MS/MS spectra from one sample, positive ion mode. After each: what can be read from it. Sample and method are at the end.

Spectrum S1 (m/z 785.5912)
357.277 <100> <C24H37O2+>
355.262 <25> <C24H35O2+>
358.281 <25>
337.253 <8> <C24H33O+>
373.272 <7> <C24H37O3+>
356.265 <7>
175.152 <5>
275.203 <5> <C18H27O2+>
339.264 <5> <C24H35O+>
195.139 <4> <C12H19O2+>
Call: Composition C48H81O8+; not identified further. Likely class: Steroids and steroid derivatives. It comes off at 5.7 min.
Possible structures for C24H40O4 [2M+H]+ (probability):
- Deoxycholic acid, CC(CCC(=O)O)C1CCC2C3CCC4CC(O)CCC4(C)C3CC(O)C12C, p=0.30
- ChenoDeoxyCholic acid, CC(CCC(=O)O)C1CCC2C3C(O)CC4CC(O)CCC4(C)C3CCC12C, p=0.13
- Hyodeoxycholic acid, CC(CCC(=O)O)C1CCC2C3CC(O)C4CC(O)CCC4(C)C3CCC12C, p=0.05
- CC(CCC(=O)O)C1CCC2C3CCC4CC(O)CCC4(C)C3C(O)CC12C, p=0.04
- 1beta,3alpha-Dihydroxy-5beta-cholan-24-oic Acid, CC(CCC(=O)O)C1CCC2C3CCC4CC(O)CC(O)C4(C)C3CCC12C, p=0.03
- other, p=0.45

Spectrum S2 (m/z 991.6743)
496.338 <100>
184.076 <29> <C12H10NO+>
497.340 <28>
104.112 <14>
478.330 <6>
498.345 <6>
991.674 <5> <C48H101N2O14P2+ precursor>
Call: Composition C48H101N2O14P2+; not identified further. Likely class: Glycerophospholipids. It comes off at 5.9 min.

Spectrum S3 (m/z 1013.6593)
518.320 <100>
459.246 <46>
519.327 <33>
104.112 <25>
460.250 <10>
496.338 <7>
184.076 <7> <C12H10NO+>
1013.662 <6> <C48H100N2NaO14P2+ precursor>
520.330 <4>
Call: Composition C48H100N2NaO14P2+; not identified further. Likely class: Glycerophospholipids. It comes off at 5.9 min.

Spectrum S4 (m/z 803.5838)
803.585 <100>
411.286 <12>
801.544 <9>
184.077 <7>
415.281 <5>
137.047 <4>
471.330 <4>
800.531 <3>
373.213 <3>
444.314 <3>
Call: Composition C49H80NaO7+; not identified further. Likely class: Steroids and steroid derivatives. Another ion of the same compound would help confirm this. It comes off at 9.0 min.

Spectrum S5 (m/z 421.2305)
321.145 <100> <C12H27NaO6P+>
421.234 <100> <C18H39NaO7P+ precursor>
146.984 <84> <C4H4O4P+>
221.059 <70>
322.149 <26>
203.048 <18>
141.091 <7> <C8H13O2+>
377.175 <6>
218.095 <5>
Call: Ion C18H39NaO7P+, likely [M+Na]+ of C18H39O7P; structure open. Likely class: Organic phosphoric acids and derivatives. It comes off at 11.0 min.
Possible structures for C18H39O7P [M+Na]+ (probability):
- Tri(butoxyethyl)phosphate, CCCCOCCOP(=O)(OCCOCCCC)OCCOCCCC, p=0.17
- other, p=0.83

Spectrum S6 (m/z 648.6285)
264.269 <100> <C18H34N+>
265.268 <17>
282.278 <17> <C18H36NO+>
252.271 <15> <C17H34N+>
283.287 <7>
Call: Cer 18:1;O2/24:1, C42H81NO3, [M+H]+; ceramide by its class-specific fragments. Double-bond positions are not determined. It comes off at 11.5 min.

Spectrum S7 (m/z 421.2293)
321.141 <100> <C12H27NaO6P+>
421.228 <82> <C18H39NaO7P+ precursor>
146.983 <69>
221.055 <60>
203.045 <11>
141.091 <10> <C8H13O2+>
147.995 <10>
322.148 <10>
222.055 <7>
321.068 <6>
Call: Ion C18H39NaO7P+, likely [M+Na]+ of C18H39O7P; structure open. Likely class: Organic phosphoric acids and derivatives. It comes off at 11.5 min.
Possible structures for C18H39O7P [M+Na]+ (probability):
- Tri(butoxyethyl)phosphate, CCCCOCCOP(=O)(OCCOCCCC)OCCOCCCC, p=0.17
- other, p=0.83

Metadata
Source given for the study: animalia
MS platform: maXis
Preparation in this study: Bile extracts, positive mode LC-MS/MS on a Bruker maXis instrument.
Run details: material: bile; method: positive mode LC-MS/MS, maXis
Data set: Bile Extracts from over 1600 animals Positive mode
